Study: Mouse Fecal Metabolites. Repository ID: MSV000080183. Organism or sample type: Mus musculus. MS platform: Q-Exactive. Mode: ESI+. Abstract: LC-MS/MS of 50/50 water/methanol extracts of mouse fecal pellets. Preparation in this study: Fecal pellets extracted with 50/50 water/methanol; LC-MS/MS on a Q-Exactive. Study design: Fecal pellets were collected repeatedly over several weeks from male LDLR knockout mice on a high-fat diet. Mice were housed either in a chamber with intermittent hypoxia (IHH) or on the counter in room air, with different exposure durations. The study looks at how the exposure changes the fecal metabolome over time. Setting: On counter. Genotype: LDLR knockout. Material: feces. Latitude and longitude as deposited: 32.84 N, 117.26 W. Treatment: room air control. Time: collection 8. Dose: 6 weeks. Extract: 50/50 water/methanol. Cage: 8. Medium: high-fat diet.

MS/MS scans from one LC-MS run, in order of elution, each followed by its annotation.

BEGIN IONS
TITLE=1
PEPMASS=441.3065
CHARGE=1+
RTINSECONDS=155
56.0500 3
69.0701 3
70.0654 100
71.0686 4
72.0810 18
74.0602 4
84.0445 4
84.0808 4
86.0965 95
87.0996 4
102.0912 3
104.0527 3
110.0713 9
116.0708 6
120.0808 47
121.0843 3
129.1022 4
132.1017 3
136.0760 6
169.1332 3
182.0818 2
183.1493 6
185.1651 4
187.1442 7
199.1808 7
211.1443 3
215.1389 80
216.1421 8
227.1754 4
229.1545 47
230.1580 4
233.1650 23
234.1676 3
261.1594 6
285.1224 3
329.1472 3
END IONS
C22H41N4O5+; most likely C22H40N4O5 as [M+H]+. No structure assigned. Confidence 0.99.

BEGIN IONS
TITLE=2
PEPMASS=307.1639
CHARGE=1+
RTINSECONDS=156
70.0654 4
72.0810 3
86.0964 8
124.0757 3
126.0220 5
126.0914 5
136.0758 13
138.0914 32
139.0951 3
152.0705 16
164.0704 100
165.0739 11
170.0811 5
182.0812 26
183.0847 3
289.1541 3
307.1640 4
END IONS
Fragment formulas: 182.0812 C9H12NO3+, 164.0704 C9H10NO2+, 138.0914 C8H12NO+. Ion formula C16H23N2O4+; adduct and structure open. Confidence 0.99.

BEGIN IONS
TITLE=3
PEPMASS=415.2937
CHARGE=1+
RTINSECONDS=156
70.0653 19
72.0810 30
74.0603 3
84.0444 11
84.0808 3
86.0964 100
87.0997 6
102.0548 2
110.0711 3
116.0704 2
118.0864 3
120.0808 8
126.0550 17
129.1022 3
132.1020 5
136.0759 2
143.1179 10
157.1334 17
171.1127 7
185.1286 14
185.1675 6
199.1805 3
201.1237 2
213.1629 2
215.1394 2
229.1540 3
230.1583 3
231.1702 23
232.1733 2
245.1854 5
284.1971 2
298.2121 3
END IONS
C20H39N4O5+; most likely C20H38N4O5 as [M+H]+. No structure assigned. Confidence 0.95.

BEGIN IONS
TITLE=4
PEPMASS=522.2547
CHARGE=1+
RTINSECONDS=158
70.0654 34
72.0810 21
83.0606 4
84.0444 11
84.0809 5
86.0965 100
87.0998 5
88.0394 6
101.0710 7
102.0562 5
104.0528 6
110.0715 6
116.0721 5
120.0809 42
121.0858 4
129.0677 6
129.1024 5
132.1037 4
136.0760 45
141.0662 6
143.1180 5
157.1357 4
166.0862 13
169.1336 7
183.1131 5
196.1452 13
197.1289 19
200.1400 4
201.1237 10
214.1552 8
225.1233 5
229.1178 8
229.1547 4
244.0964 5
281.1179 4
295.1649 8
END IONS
C24H36N5O8+; most likely C24H35N5O8 as [M+H]+. No structure assigned. Confidence 0.92.
Chance of each structure for C24H35N5O8 [M+H]+: 0.15 CC(C)CC(NC(=O)C(N)CCC(N)=O)C(=O)NC(CC(=O)O)C(=O)NC(Cc1ccccc1)C(=O)O (in silico); 0.05 CCC(C)C(NC(=O)C(N)CCC(N)=O)C(=O)NC(CC(=O)O)C(=O)NC(Cc1ccccc1)C(=O)O (in silico); 0.80 other

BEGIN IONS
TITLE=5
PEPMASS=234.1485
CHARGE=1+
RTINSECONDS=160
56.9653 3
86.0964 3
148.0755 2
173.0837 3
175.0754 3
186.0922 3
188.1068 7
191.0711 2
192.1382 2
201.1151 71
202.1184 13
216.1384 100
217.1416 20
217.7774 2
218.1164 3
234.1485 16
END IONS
Peaks explained: 216.1384 C14H18NO+, 188.1068 C12H14NO+. Ion formula C14H20NO2+; adduct and structure open. Class: Indoles and derivatives. Confidence 1.00.

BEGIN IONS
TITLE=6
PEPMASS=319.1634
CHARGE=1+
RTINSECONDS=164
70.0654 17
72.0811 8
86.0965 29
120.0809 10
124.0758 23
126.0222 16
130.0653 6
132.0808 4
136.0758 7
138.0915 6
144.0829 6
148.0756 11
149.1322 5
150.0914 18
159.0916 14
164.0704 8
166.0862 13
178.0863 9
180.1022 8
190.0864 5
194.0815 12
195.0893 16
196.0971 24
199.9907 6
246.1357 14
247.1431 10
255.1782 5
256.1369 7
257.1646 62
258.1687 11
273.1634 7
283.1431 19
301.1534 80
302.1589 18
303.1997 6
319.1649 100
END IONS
C17H23N2O4+; most likely C17H22N2O4 as [M+H]+. No structure assigned. Confidence 0.91.

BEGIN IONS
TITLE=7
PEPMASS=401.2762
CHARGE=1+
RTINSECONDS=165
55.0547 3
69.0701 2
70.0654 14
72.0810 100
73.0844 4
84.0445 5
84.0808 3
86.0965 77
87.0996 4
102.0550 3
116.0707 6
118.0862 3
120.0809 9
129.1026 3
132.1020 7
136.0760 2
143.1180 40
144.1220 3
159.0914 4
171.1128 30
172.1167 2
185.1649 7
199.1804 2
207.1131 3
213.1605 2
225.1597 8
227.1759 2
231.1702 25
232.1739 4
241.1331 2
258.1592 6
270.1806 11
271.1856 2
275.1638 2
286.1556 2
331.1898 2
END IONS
C19H37N4O5+; most likely C19H36N4O5 as [M+H]+. No structure assigned. Confidence 0.97.

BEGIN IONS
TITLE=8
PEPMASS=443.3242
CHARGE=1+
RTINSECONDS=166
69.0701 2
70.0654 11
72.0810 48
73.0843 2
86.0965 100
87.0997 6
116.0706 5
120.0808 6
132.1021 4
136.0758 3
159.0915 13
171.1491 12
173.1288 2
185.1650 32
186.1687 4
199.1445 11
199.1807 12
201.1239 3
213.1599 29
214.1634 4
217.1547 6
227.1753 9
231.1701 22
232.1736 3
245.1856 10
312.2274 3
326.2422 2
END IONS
C22H43N4O5+; most likely C22H42N4O5 as [M+H]+. No structure assigned. Confidence 1.00.

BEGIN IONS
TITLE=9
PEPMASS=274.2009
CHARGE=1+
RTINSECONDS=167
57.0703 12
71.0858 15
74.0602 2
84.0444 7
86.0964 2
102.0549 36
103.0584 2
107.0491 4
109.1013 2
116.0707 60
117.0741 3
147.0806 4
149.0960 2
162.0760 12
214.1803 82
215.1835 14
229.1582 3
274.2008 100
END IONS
C14H28NO4+; most likely C14H27NO4 as [M+H]+. No structure assigned. Confidence 0.89.

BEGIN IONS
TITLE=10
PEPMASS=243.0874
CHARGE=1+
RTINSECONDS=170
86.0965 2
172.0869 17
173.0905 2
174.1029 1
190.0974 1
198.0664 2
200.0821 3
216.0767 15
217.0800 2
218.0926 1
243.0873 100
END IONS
Losses: CHN (hydrogen cyanide) to 216.0767. lumichrome, C12H10N4O2, [M+H]+, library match (level 2). SMILES Cc1cc2nc3[nH]c(=O)[nH]c(=O)c3nc2cc1C A positional isomer or stereoisomer could give the same spectrum.

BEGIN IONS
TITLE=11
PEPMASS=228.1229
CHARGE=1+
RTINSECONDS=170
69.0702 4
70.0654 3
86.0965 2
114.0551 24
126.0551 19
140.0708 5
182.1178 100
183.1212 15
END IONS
Peaks explained: 182.1178 C10H16NO2+, 140.0708 C7H10NO2+, 126.0551 C6H8NO2+, 114.0551 C5H8NO2+. C11H18NO4+; most likely C11H17NO4 as [M+H]+. No structure assigned. Confidence 0.99.
Chance of each structure for C11H17NO4 [M+H]+: 0.15 2-(2,6-dioxopiperidin-1-yl)-4-methylpentanoic acid, CC(C)CC(C(=O)O)N1C(=O)CCCC1=O; 0.14 2-(2,6-dioxopiperidin-1-yl)-3-methylpentanoic acid, CCC(C)C(C(=O)O)N1C(=O)CCCC1=O; 0.08 2-(2,6-dioxopiperidin-1-yl)hexanoic acid, CCCCC(C(=O)O)N1C(=O)CCCC1=O; 0.63 other

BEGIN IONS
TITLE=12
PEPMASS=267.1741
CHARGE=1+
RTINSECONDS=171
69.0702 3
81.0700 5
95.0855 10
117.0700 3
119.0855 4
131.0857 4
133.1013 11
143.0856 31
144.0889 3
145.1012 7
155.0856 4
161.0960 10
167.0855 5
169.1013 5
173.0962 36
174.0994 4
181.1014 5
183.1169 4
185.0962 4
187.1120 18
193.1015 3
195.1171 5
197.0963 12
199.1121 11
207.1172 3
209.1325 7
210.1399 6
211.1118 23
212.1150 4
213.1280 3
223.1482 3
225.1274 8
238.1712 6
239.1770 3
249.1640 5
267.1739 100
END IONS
Ion formula C19H23O+; adduct and structure open. Confidence 0.99.

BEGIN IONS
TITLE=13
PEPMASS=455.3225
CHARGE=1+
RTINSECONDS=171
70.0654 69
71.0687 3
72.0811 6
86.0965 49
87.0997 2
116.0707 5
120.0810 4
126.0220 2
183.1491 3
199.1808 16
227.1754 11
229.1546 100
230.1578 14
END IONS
Ion formula C23H43N4O5+; adduct and structure open. Confidence 1.00.

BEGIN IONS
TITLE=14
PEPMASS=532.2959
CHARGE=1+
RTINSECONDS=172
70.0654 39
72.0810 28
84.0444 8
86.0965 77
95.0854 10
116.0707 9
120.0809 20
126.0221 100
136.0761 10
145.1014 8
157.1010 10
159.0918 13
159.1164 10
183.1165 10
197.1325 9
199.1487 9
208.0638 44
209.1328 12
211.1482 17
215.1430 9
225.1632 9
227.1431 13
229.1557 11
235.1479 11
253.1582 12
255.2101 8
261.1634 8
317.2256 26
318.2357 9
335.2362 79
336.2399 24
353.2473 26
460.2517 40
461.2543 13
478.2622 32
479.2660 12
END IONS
Peaks explained: 335.2362 C24H31O+, 126.0221 C2H8NO3S+. C26H46NO8S+; most likely C26H45NO8S as [M+H]+. No structure assigned. Confidence 0.93.
Chance of each structure for C26H45NO8S [M+H]+: 0.04 CC(CCC(=O)NCCS(=O)(=O)O)C1CCC2(O)C3C(O)CC4CC(O)CC(O)C4(C)C3CCC12C; 0.03 CC(CCC(=O)NCCS(=O)(=O)O)C1CCC2C3C(O)C(O)C4CC(O)CCC4(C)C3CC(O)C12C (in silico); 0.03 CC(CCC(=O)NCCS(=O)(=O)O)C1C(O)CC2C3C(O)C(O)C4CC(O)CCC4(C)C3CCC21C (in silico); 0.90 other

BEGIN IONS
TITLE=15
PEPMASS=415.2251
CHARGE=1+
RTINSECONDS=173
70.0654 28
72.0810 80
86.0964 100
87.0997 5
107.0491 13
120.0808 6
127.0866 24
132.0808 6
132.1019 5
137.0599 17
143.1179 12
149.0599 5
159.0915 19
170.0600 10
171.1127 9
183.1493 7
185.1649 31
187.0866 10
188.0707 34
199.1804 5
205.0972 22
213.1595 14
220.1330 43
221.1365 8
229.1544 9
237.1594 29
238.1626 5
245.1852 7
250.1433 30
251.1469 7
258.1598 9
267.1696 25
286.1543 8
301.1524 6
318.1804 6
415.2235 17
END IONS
C23H31N2O5+; most likely C23H30N2O5 as [M+H]+. No structure assigned. Confidence 0.93.
Chance of each structure for C23H30N2O5 [M+H]+: 0.21 COc1cc(CCC(=O)NCCCCNC(=O)CCc2ccc(O)cc2)ccc1O (in silico); 0.79 other

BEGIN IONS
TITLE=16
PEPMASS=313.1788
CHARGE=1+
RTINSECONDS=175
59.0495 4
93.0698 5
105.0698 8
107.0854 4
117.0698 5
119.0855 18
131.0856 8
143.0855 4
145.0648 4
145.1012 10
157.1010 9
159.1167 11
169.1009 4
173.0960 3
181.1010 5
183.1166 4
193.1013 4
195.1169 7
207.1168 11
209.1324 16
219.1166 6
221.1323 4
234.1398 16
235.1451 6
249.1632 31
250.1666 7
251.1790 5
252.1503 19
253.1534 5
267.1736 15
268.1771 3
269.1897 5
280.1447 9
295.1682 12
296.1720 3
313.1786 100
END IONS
Ion formula C20H25O3+; adduct and structure open. Confidence 1.00.

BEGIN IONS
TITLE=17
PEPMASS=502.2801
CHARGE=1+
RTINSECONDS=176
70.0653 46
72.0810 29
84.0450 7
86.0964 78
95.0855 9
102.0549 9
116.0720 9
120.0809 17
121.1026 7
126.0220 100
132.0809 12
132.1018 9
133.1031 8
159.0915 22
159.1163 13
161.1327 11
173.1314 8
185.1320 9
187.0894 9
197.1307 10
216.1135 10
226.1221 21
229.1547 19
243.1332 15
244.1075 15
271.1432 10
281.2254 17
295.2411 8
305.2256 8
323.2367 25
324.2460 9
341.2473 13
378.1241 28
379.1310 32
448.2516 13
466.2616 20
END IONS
C25H44NO7S+; most likely C25H43NO7S as [M+H]+. No structure assigned. Confidence 0.94.
Chance of each structure for C25H43NO7S [M+H]+: 0.10 CC(CC(=O)NCCS(=O)(=O)O)C1CCC2C3C(O)C(O)C4CC(O)CCC4(C)C3CCC12C (in silico); 0.90 other

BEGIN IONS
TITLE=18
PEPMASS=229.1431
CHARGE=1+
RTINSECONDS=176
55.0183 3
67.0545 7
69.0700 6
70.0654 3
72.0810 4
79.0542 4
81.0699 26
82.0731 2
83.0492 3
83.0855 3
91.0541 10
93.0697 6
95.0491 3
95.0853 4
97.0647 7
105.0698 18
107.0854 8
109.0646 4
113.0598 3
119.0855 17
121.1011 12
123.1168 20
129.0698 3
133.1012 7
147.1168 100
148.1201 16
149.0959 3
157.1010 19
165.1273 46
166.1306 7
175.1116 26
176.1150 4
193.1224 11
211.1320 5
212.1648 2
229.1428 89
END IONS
Main product ions: 165.1273 C11H17O+, 147.1168 C11H15+. Ion formula C12H21O4+; adduct and structure open. Confidence 1.00.
